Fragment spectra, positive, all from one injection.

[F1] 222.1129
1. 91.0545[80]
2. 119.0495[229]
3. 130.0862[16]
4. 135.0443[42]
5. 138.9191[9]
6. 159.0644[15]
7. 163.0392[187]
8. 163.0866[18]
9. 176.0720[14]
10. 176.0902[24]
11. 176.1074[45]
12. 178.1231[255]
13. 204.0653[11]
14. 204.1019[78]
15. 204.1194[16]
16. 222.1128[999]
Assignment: Composition C12H16NO3+; not identified further. Retention time: 1.8 min.
Assigned peaks: 91.0545 C7H7+ (loss of C5H9NO3); 119.0495 C8H7O+ (loss of C4H9NO2); 130.0862 C6H12NO2+ (loss of C6H4O); 135.0443 C8H7O2+ (loss of C4H9NO); 163.0392 C9H7O3+ (loss of C3H9N); 176.1074 C11H14NO+ (loss of CH2O2); 178.1231 C11H16NO+ (loss of CO2); 204.1019 C12H14NO2+ (loss of H2O); 222.1128 C12H16NO3+ precursor

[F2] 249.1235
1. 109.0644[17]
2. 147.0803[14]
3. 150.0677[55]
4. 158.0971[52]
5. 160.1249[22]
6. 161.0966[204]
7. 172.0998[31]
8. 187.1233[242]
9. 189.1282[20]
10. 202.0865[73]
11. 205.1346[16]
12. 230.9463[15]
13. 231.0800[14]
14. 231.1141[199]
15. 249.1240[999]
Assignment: Composition C13H17N2O3+; not identified further. Retention time: 1.8 min.
Assigned peaks: 109.0644 C7H9O+ (loss of C6H8N2O2); 147.0803 C10H11O+ (loss of C3H6N2O2); 150.0677 C9H10O2+•; 158.0971 C11H12N+ (loss of C2H5NO3); 161.0966 C11H13O+ (loss of C2H4N2O2); 172.0998 C11H12N2+•; 187.1233 C12H15N2+ (loss of CH2O3); 202.0865 C12H12NO2+ (loss of CH5NO); 205.1346 C12H17N2O+ (loss of CO2); 231.1141 C13H15N2O2+ (loss of H2O); 249.1240 C13H17N2O3+ precursor

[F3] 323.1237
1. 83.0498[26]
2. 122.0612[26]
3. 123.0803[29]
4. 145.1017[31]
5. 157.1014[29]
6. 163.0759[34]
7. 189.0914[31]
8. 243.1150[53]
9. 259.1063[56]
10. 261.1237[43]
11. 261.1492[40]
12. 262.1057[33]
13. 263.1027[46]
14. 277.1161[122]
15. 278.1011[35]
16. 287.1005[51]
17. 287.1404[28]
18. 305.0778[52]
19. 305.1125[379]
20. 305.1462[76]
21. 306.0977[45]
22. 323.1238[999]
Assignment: Composition C15H19N2O6+; not identified further. Retention time: 1.8 min.
Assigned peaks: 83.0498 C5H7O+; 122.0612 C7H8NO+; 123.0803 C8H11O+; 145.1017 C11H13+ (loss of C4H6N2O6); 157.1014 C12H13+ (loss of C3H6N2O6); 163.0759 C10H11O2+ (loss of C5H8N2O4); 189.0914 C12H13O2+ (loss of C3H6N2O4); 259.1063 C11H17NO6+•; 261.1237 C14H17N2O3+ (loss of CH2O3); 263.1027 C13H15N2O4+ (loss of C2H4O2); 305.1125 C15H17N2O5+ (loss of H2O); 306.0977 C15H16NO6+ (loss of NH3); 323.1238 C15H19N2O6+ precursor

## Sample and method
Source given for the study: environmental samples
MS platform: Q-Exactive
Preparation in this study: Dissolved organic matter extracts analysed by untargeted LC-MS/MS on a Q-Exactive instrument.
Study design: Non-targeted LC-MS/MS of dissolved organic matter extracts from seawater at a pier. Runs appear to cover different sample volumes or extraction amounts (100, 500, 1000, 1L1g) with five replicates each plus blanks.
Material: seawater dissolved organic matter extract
Method: Q-Exactive LC-MS/MS
Data set: DOM Scripps Pier - 02162016
Repository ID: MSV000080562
